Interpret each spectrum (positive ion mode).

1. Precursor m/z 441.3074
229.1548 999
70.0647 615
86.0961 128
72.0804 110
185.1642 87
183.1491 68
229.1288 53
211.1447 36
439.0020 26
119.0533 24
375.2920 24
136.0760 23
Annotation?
Likely formula C22H40N4O5 ([M+H]+, ion C22H41N4O5+). Estimated probability 0.97. Observed at 277 s.
Fragment ions: 229.1548 C11H21N2O3+; 229.1288 C9H17N4O3+; 185.1642 C10H21N2O+; 183.1491 C10H19N2O+; 86.0961 C5H12N+; 72.0804 C4H10N+; 70.0647 C4H8N+
Possible structures for C22H40N4O5 [M+H]+ (probability): 0.13 CCC(C)C(N)C(=O)NC(C(=O)N1CCCC1C(=O)NC(C(=O)O)C(C)CC)C(C)C (in silico); 0.87 not listed

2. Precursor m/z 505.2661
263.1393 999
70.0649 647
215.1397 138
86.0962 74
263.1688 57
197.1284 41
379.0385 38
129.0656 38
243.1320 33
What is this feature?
Likely formula C25H36N4O7 ([M+H]+, ion C25H37N4O7+). Estimated probability 0.99. Observed at 278 s.
Fragment ions: 263.1393 C14H19N2O3+; 215.1397 C10H19N2O3+; 197.1284 C10H17N2O2+; 86.0962 C5H12N+; 70.0649 C4H8N+

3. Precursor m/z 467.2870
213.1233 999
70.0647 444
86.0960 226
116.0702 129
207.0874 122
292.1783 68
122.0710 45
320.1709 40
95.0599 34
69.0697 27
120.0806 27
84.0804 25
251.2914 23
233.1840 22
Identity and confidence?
Likely formula C23H38N4O6 ([M+H]+, ion C23H39N4O6+). Estimated probability 0.96. Observed at 279 s.
Fragment ions: 213.1233 C10H17N2O3+; 207.0874 C9H11N4O2+; 122.0710 C6H8N3+; 116.0702 C5H10NO2+; 86.0960 C5H12N+; 70.0647 C4H8N+

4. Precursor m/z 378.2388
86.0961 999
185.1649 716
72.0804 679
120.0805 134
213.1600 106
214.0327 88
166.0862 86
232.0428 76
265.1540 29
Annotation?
Likely formula C20H31N3O4 ([M+H]+, ion C20H32N3O4+). Estimated probability 0.99. Observed at 279 s.
Fragment ions: 213.1600 C11H21N2O2+ (loss of C9H11NO2); 185.1649 C10H21N2O+ (loss of C10H11NO3); 166.0862 C9H12NO2+; 120.0805 C8H10N+; 86.0961 C5H12N+; 72.0804 C4H10N+
Possible structures for C20H31N3O4 [M+H]+ (probability): 0.44 Ile-Val-Phe, CCC(C)C(N)C(=O)NC(C(=O)NC(Cc1ccccc1)C(=O)O)C(C)C; 0.04 Leu-Val-Phe, CC(C)CC(N)C(=O)NC(C(=O)NC(Cc1ccccc1)C(=O)O)C(C)C; 0.03 Val-Ile-Phe, CCC(C)C(NC(=O)C(N)C(C)C)C(=O)NC(Cc1ccccc1)C(=O)O; 0.49 not listed

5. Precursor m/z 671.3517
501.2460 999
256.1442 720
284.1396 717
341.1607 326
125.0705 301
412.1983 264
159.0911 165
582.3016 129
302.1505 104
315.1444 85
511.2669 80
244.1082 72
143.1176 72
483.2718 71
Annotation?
Likely formula C32H46N8O8 ([M+H]+, ion C32H47N8O8+). Estimated probability 0.99. Observed at 280 s.
Fragment ions: 582.3016 C29H40N7O6+ (loss of C3H7NO2); 412.1983 C21H26N5O4+; 341.1607 C18H21N4O3+; 302.1505 C16H20N3O3+; 284.1396 C16H18N3O2+; 256.1442 C15H18N3O+; 244.1082 C13H14N3O2+; 159.0911 C10H11N2+; 143.1176 C7H15N2O+; 125.0705 C6H9N2O+

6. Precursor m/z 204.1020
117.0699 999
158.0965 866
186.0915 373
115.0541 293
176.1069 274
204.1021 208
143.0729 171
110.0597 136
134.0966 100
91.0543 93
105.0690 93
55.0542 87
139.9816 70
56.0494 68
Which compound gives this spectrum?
Ion formula C12H14NO2+; adduct and structure open. Estimated probability 0.99. Observed at 280 s.
Fragment ions: 204.1021 C12H14NO2+ precursor; 186.0915 C12H12NO+ (loss of H2O); 176.1069 C11H14NO+ (loss of CO); 158.0965 C11H12N+ (loss of CH2O2); 143.0729 C10H9N+•; 134.0966 C9H12N+ (loss of C3H2O2); 117.0699 C9H9+ (loss of C3H5NO2); 115.0541 C9H7+ (loss of C3H7NO2); 110.0597 C6H8NO+ (loss of C6H6O); 105.0690 C8H9+ (loss of C4H5NO2); 91.0543 C7H7+ (loss of C5H7NO2); 56.0494 C3H6N+ (loss of C9H8O2); 55.0542 C4H7+ (loss of C8H7NO2)

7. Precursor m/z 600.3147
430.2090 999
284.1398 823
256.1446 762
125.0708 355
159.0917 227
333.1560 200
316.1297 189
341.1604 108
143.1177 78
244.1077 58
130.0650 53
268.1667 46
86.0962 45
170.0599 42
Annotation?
Likely formula C29H41N7O7 ([M+H]+, ion C29H42N7O7+). Estimated probability 0.99. Observed at 282 s.
Fragment ions: 430.2090 C21H28N5O5+ (loss of C8H14N2O2); 333.1560 C16H21N4O4+; 284.1398 C16H18N3O2+; 256.1446 C15H18N3O+; 244.1077 C13H14N3O2+; 170.0599 C11H8NO+; 159.0917 C10H11N2+; 143.1177 C7H15N2O+; 130.0650 C9H8N+; 125.0708 C6H9N2O+; 86.0962 C5H12N+

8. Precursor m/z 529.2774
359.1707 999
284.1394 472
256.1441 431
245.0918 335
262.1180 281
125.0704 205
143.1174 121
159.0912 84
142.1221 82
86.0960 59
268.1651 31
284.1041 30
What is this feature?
Likely formula C26H36N6O6 ([M+H]+, ion C26H37N6O6+). Likely class: Polypeptides. Estimated probability 1.00. Observed at 283 s.
Fragment ions: 359.1707 C18H23N4O4+ (loss of C8H14N2O2); 284.1394 C16H18N3O2+; 262.1180 C13H16N3O3+; 256.1441 C15H18N3O+; 245.0918 C13H13N2O3+; 159.0912 C10H11N2+; 143.1174 C7H15N2O+; 142.1221 C8H16NO+; 125.0704 C6H9N2O+; 86.0960 C5H12N+
Possible structures for C26H36N6O6 [M+H]+ (probability): 0.07 CCC(C)C(NC(=O)CN)C(=O)N1CCCC1C(=O)NC(Cc1c[nH]c2ccccc12)C(=O)NCC(=O)O (in silico); 0.07 CC(C)CC(NC(=O)CN)C(=O)N1CCCC1C(=O)NC(Cc1c[nH]c2ccccc12)C(=O)NCC(=O)O (in silico); 0.86 not listed

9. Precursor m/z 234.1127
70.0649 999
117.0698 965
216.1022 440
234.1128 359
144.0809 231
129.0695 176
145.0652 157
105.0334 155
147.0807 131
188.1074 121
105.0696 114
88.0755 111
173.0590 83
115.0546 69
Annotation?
Ion formula C13H16NO3+; adduct and structure open. Estimated probability 1.00. Observed at 283 s.
Fragment ions: 234.1128 C13H16NO3+ precursor; 216.1022 C13H14NO2+ (loss of H2O); 188.1074 C12H14NO+ (loss of CH2O2); 173.0590 C11H9O2+ (loss of C2H7NO); 147.0807 C10H11O+ (loss of C3H5NO2); 145.0652 C10H9O+ (loss of C3H7NO2); 144.0809 C10H10N+ (loss of C3H6O3); 129.0695 C10H9+ (loss of C3H7NO3); 117.0698 C9H9+ (loss of C4H7NO3); 115.0546 C9H7+ (loss of C4H9NO3); 105.0696 C8H9+ (loss of C5H7NO3); 105.0334 C7H5O+ (loss of C6H11NO2); 88.0755 C4H10NO+ (loss of C9H6O2); 70.0649 C4H8N+ (loss of C9H8O3)

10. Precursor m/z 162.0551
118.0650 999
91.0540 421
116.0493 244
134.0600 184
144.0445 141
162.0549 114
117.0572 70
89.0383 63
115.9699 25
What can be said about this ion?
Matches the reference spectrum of Indole-3-carboxylic acid. Formula C9H7NO2, ion [M+H]+, structure O=C(O)c1c[nH]c2ccccc12. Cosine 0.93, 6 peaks. Observed at 284 s.
Fragment ions: 162.0549 C9H8NO2+ precursor; 144.0445 C9H6NO+ (loss of H2O); 134.0600 C8H8NO+ (loss of CO); 118.0650 C8H8N+ (loss of CO2); 116.0493 C8H6N+ (loss of CH2O2); 91.0540 C7H7+ (loss of C2HNO2); 89.0383 C7H5+ (loss of C2H3NO2)

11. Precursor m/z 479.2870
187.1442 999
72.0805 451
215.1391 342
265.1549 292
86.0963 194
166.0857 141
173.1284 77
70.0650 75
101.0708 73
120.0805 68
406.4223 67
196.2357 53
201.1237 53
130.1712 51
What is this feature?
Likely formula C24H38N4O6 ([M+H]+, ion C24H39N4O6+). Estimated probability 0.98. Observed at 284 s.
Fragment ions: 265.1549 C14H21N2O3+; 215.1391 C10H19N2O3+; 201.1237 C9H17N2O3+; 187.1442 C9H19N2O2+; 173.1284 C8H17N2O2+; 166.0857 C9H12NO2+; 120.0805 C8H10N+; 101.0708 C4H9N2O+; 86.0963 C5H12N+; 72.0805 C4H10N+; 70.0650 C4H8N+

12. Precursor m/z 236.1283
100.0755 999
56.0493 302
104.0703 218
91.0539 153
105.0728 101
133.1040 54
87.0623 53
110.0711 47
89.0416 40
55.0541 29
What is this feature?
Likely formula C13H17NO3 ([M+H]+, ion C13H18NO3+). Estimated probability 0.99. Observed at 288 s.
Fragment ions: 104.0703 C4H10NO2+ (loss of C9H8O); 100.0755 C5H10NO+ (loss of C8H8O2); 91.0539 C7H7+ (loss of C6H11NO3); 56.0493 C3H6N+ (loss of C10H12O3)
Possible structures for C13H17NO3 [M+H]+ (probability): 0.44 romifenone, O=C(CCN1CCOCC1)c1ccccc1O; 0.56 not listed

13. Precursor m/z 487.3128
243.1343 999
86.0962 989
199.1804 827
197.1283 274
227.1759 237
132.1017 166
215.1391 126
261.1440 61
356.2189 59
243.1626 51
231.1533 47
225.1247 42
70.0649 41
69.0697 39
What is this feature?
Likely formula C23H42N4O7 ([M+H]+, ion C23H43N4O7+). Estimated probability 0.98. Observed at 290 s.
Fragment ions: 261.1440 C11H21N2O5+; 243.1343 C11H19N2O4+; 227.1759 C12H23N2O2+; 215.1391 C10H19N2O3+; 199.1804 C11H23N2O+; 197.1283 C10H17N2O2+; 132.1017 C6H14NO2+; 86.0962 C5H12N+; 70.0649 C4H8N+

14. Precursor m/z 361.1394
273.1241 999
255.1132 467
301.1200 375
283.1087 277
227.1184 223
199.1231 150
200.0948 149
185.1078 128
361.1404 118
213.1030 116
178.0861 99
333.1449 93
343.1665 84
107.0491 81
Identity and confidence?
Likely formula C18H20N2O6 ([M+H]+, ion C18H21N2O6+). Estimated probability 0.95. Observed at 291 s.
Fragment ions: 361.1404 C18H21N2O6+ precursor; 333.1449 C17H21N2O5+ (loss of CO); 273.1241 C15H17N2O3+ (loss of C3H4O3); 255.1132 C15H15N2O2+ (loss of C3H6O4); 227.1184 C14H15N2O+ (loss of C4H6O5); 213.1030 C13H13N2O+ (loss of C5H8O5); 200.0948 C12H12N2O+•; 199.1231 C13H15N2+ (loss of C5H6O6); 185.1078 C12H13N2+ (loss of C6H8O6); 178.0861 C10H12NO2+ (loss of C8H9NO4); 107.0491 C7H7O+
Possible structures for C18H20N2O6 [M+H]+ (probability): 0.09 CC1=C(CCC(=O)O)C(=Cc2[nH]c(C=O)c(C)c2CCC(=O)O)NC1=O (in silico); 0.03 Cc1c(-c2[nH]c(C=O)c(CCC(=O)O)c2C)[nH]c(C=O)c1CCC(=O)O (in silico); 0.03 Cc1c(C=O)[nH]c(-c2[nH]c(C=O)c(C)c2CCC(=O)O)c1CCC(=O)O (in silico); 0.85 not listed

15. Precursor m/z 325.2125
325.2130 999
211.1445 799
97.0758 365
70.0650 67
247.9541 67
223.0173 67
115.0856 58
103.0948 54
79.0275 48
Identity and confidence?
Ion formula C17H29N2O4+; adduct and structure open. Estimated probability 0.99. Observed at 291 s.
Fragment ions: 325.2130 C17H29N2O4+ precursor; 211.1445 C11H19N2O2+ (loss of C6H10O2); 115.0856 C5H11N2O+; 97.0758 C5H9N2+; 70.0650 C4H8N+

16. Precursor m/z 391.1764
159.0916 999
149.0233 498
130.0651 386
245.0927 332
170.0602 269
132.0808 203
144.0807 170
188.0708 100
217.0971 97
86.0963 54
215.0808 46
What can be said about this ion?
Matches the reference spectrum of H-trp-trp-oh. Formula C22H22N4O3, ion [M+H]+, structure NC(Cc1c[nH]c2ccccc12)C(=O)NC(Cc1c[nH]c2ccccc12)C(=O)O. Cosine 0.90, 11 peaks. Observed at 292 s.
Fragment ions: 245.0927 C13H13N2O3+ (loss of C9H10N2); 217.0971 C12H13N2O2+ (loss of C10H10N2O); 215.0808 C12H11N2O2+ (loss of C10H12N2O); 188.0708 C11H10NO2+ (*C(Cc1c[nH]c2ccccc12)C(=O)O); 170.0602 C11H8NO+; 159.0916 C10H11N2+ tryptophan immonium; 149.0233 C8H5O3+; 144.0807 C10H10N+; 132.0808 C9H10N+ (*Cc1c[nH]c2ccccc12); 130.0651 C9H8N+ indolylmethyl (quinolinium); 86.0963 C5H12N+

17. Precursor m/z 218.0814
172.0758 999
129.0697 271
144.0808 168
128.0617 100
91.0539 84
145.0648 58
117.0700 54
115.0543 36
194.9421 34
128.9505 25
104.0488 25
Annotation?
Likely formula C12H11NO3 ([M+H]+, ion C12H12NO3+). Estimated probability 0.91. Observed at 294 s.
Fragment ions: 172.0758 C11H10NO+ (loss of CH2O2); 145.0648 C10H9O+ (loss of C2H3NO2); 144.0808 C10H10N+ (loss of C2H2O3); 129.0697 C10H9+ (loss of C2H3NO3); 128.0617 C10H8+•; 117.0700 C9H9+ (loss of C3H3NO3); 91.0539 C7H7+ (loss of C5H5NO3)
Possible structures for C12H11NO3 [M+H]+ (probability): 0.08 O=C1NC(C(=O)O)CC1=Cc1ccccc1 (in silico); 0.04 2-oxo-3-phenyl-1,4-dihydropyridine-3-carboxylic acid, O=C(O)C1(c2ccccc2)CC=CNC1=O; 0.88 not listed

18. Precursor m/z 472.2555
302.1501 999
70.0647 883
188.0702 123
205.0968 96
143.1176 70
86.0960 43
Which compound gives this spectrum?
Likely formula C24H33N5O5 ([M+H]+, ion C24H34N5O5+). Estimated probability 1.00. Observed at 296 s.
Fragment ions: 302.1501 C16H20N3O3+ (loss of C8H14N2O2); 205.0968 C11H13N2O2+; 188.0702 C11H10NO2+; 143.1176 C7H15N2O+; 86.0960 C5H12N+; 70.0647 C4H8N+
Possible structures for C24H33N5O5 [M+H]+ (probability): 0.13 CCC(C)C(NC(=O)CN)C(=O)N1CCCC1C(=O)NC(Cc1c[nH]c2ccccc12)C(=O)O (in silico); 0.09 CC(C)CC(NC(=O)CN)C(=O)N1CCCC1C(=O)NC(Cc1c[nH]c2ccccc12)C(=O)O (in silico); 0.78 not listed

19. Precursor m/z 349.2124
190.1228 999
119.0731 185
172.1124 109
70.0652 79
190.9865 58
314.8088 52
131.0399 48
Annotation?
Likely formula C19H28N2O4 ([M+H]+, ion C19H29N2O4+). Estimated probability 0.99. Observed at 297 s.
Fragment ions: 190.1228 C12H16NO+ (loss of C7H13NO3); 172.1124 C12H14N+ (loss of C7H15NO4); 119.0731 C8H9N+•; 70.0652 C4H8N+
Possible structures for C19H28N2O4 [M+H]+ (probability): 0.13 CC(=O)C(C)NC(Cc1ccccc1)C(=O)NC(CC(C)C)C(=O)O (in silico); 0.87 not listed

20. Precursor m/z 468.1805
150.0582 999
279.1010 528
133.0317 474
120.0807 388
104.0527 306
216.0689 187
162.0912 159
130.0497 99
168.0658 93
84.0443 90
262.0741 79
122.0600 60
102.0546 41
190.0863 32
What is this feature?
Likely formula C21H29N3O7S ([M+H]+, ion C21H30N3O7S+). Estimated probability 0.99. Observed at 299 s.
Fragment ions: 262.0741 C10H16NO5S+; 216.0689 C9H14NO3S+; 168.0658 C8H10NO3+; 162.0912 C10H12NO+; 150.0582 C5H12NO2S+; 133.0317 C5H9O2S+; 130.0497 C5H8NO3+; 122.0600 C7H8NO+; 120.0807 C8H10N+; 104.0527 C4H10NS+; 102.0546 C4H8NO2+; 84.0443 C4H6NO+
Possible structures for C21H29N3O7S [M+H]+ (probability): 0.22 CSCCC(NC(=O)CCC(NC(=O)C(Cc1ccccc1)NC(C)=O)C(=O)O)C(=O)O (in silico); 0.78 not listed

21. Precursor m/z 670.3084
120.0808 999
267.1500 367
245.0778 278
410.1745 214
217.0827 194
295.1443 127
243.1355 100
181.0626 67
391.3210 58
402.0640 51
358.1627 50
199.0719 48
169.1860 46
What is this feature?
Likely formula C33H43N5O10 ([M+H]+, ion C33H44N5O10+). Estimated probability 0.99. Observed at 302 s.
Fragment ions: 295.1443 C18H19N2O2+; 243.1355 C14H17N3O+•; 199.0719 C8H11N2O4+; 120.0808 C8H10N+

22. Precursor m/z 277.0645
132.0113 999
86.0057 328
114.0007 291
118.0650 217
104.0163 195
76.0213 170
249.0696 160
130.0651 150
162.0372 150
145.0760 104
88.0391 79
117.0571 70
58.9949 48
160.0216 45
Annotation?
Likely formula C13H12N2O3S ([M+H]+, ion C13H13N2O3S+). Estimated probability 0.83. Observed at 302 s.
Fragment ions: 249.0696 C12H13N2O2S+ (loss of CO); 162.0372 C9H8NS+ (loss of C4H5NO3); 160.0216 C9H6NS+ (loss of C4H7NO3); 145.0760 C9H9N2+ (loss of C4H4O3S); 132.0113 C4H6NO2S+ (loss of C9H7NO); 130.0651 C9H8N+ (loss of C4H5NO3S); 118.0650 C8H8N+ (loss of C5H5NO3S); 114.0007 C4H4NOS+ (loss of C9H9NO2); 104.0163 C3H6NOS+ (loss of C10H7NO2); 88.0391 C3H6NO2+ (loss of C10H7NOS); 86.0057 C3H4NS+ (loss of C10H9NO3); 76.0213 C2H6NS+; 58.9949 C2H3S+
Possible structures for C13H12N2O3S [M+H]+ (probability): 0.09 O=C(O)C1CSC(c2c[nH]c3ccccc23)C(=O)N1 (in silico); 0.04 O=C(O)C1CSC(=O)C(c2c[nH]c3ccccc23)N1 (in silico); 0.87 not listed

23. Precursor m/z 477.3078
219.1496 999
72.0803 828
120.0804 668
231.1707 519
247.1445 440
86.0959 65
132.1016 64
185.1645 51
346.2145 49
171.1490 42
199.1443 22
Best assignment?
Likely formula C25H40N4O5 ([M+H]+, ion C25H41N4O5+). Estimated probability 1.00. Observed at 304 s.
Fragment ions: 247.1445 C14H19N2O2+; 231.1707 C11H23N2O3+; 219.1496 C13H19N2O+; 185.1645 C10H21N2O+; 171.1490 C9H19N2O+; 132.1016 C6H14NO2+; 120.0804 C8H10N+; 86.0959 C5H12N+; 72.0803 C4H10N+
Possible structures for C25H40N4O5 [M+H]+ (probability): 0.11 CC(C)CC(NC(=O)C(NC(=O)C(NC(=O)C(N)Cc1ccccc1)C(C)C)C(C)C)C(=O)O (in silico); 0.03 CCC(C)C(NC(=O)C(NC(=O)C(NC(=O)C(N)Cc1ccccc1)C(C)C)C(C)C)C(=O)O (in silico); 0.86 not listed

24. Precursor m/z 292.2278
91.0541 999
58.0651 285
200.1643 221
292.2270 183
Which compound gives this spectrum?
Likely formula C18H30NO2 ([M]+, ion C18H30NO2+). Likely class: Benzene and substituted derivatives. Estimated probability 0.92. Observed at 310 s.
Fragment ions: 292.2270 C18H30NO2+ precursor; 200.1643 C11H22NO2+ (loss of C7H8); 91.0541 C7H7+; 58.0651 C3H8N+
Possible structures for C18H30NO2 [M]+ (probability): 0.13 C[N+](C)(CCCCCCCCC(=O)O)Cc1ccccc1 (in silico); 0.87 not listed

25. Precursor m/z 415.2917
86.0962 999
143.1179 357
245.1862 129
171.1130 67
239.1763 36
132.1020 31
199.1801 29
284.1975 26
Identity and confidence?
Likely formula C20H38N4O5 ([M+H]+, ion C20H39N4O5+). Likely class: Polypeptides. Estimated probability 0.99. Observed at 311 s.
Fragment ions: 245.1862 C12H25N2O3+ (loss of C8H14N2O2); 171.1130 C8H15N2O2+; 143.1179 C7H15N2O+; 86.0962 C5H12N+

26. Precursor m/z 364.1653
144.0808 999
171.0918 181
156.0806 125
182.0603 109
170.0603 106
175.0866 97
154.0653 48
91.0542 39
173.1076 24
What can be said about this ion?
Likely formula C21H21N3O3 ([M+H]+, ion C21H22N3O3+). Estimated probability 1.00. Observed at 313 s.
Fragment ions: 182.0603 C12H8NO+ (loss of C9H14N2O2); 175.0866 C10H11N2O+ (loss of C11H11NO2); 171.0918 C11H11N2+ (loss of C10H11NO3); 170.0603 C11H8NO+ (loss of C10H14N2O2); 156.0806 C11H10N+; 154.0653 C11H8N+; 144.0808 C10H10N+
Possible structures for C21H21N3O3 [M+H]+ (probability): 0.15 O=C(O)C(Cc1ccccc1)NC(=O)C1Cc2c([nH]c3ccccc23)CN1 (in silico); 0.04 O=C(O)C(Cc1ccccc1)NC(=O)N1CCc2c([nH]c3ccccc23)C1; 0.81 not listed

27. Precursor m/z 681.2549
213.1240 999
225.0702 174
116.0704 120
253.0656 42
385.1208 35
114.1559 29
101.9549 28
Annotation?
Unknown. Observed at 317 s.

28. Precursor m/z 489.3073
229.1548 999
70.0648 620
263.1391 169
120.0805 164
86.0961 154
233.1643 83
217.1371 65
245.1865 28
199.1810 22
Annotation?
Ion formula C26H41N4O5+; adduct and structure open. Estimated probability 0.91. Observed at 318 s.
Fragment ions: 263.1391 C14H19N2O3+; 233.1643 C14H21N2O+; 229.1548 C11H21N2O3+; 120.0805 C8H10N+; 86.0961 C5H12N+; 70.0648 C4H8N+

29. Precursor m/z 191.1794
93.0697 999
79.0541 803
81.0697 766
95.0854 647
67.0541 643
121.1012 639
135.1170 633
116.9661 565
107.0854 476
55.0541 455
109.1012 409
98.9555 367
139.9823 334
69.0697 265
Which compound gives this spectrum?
Ion formula C14H23+; adduct and structure open. Estimated probability 1.00. Observed at 320 s.
Fragment ions: 135.1170 C10H15+ (loss of C4H8); 121.1012 C9H13+ (loss of C5H10); 109.1012 C8H13+ (loss of C6H10); 107.0854 C8H11+ (loss of C6H12); 95.0854 C7H11+ (loss of C7H12); 93.0697 C7H9+ (loss of C7H14); 81.0697 C6H9+ (loss of C8H14); 79.0541 C6H7+ (loss of C8H16); 69.0697 C5H9+ (loss of C9H14); 67.0541 C5H7+ (loss of C9H16); 55.0541 C4H7+ (loss of C10H16)

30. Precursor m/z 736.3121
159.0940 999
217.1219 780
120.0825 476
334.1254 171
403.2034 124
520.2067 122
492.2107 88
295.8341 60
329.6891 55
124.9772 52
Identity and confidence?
Unknown. Observed at 330 s.

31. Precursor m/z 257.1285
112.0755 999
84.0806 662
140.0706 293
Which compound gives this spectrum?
Ion formula C15H17N2O2+; adduct and structure open. Estimated probability 1.00. Observed at 338 s.
Fragment ions: 140.0706 C7H10NO2+ (loss of C8H7N); 112.0755 C6H10NO+ (loss of C9H7NO); 84.0806 C5H10N+ (loss of C10H7NO2)

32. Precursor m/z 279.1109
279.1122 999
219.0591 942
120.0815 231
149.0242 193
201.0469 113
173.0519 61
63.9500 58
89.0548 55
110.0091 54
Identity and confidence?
No confident match or formula. Observed at 338 s.

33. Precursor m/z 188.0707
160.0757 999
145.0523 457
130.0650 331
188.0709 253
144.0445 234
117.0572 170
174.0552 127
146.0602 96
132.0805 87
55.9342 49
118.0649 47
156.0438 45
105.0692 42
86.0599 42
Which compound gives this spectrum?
Ion formula C11H10NO2+; adduct and structure open. Estimated probability 0.99. Observed at 343 s.
Fragment ions: 188.0709 C11H10NO2+ precursor; 174.0552 C10H8NO2+ (loss of CH2); 160.0757 C10H10NO+ (loss of CO); 156.0438 C10H6NO+ (loss of CH4O); 146.0602 C9H8NO+ (loss of C2H2O); 145.0523 C9H7NO+•; 144.0445 C9H6NO+ (loss of C2H4O); 132.0805 C9H10N+ (loss of C2O2); 130.0650 C9H8N+ (loss of C2H2O2); 118.0649 C8H8N+ (loss of C3H2O2); 117.0572 C8H7N+•; 105.0692 C8H9+ (loss of C3HNO2)

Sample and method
Organism: Amycolatopsis japonicum
MS platform: Orbitrap ID-X
Preparation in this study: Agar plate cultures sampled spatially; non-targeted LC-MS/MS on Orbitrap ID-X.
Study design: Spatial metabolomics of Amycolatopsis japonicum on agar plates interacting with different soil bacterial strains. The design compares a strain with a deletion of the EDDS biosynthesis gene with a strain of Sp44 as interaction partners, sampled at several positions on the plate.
Genotype: EDDS gene deletion mutant
Setting: agar plate
Study: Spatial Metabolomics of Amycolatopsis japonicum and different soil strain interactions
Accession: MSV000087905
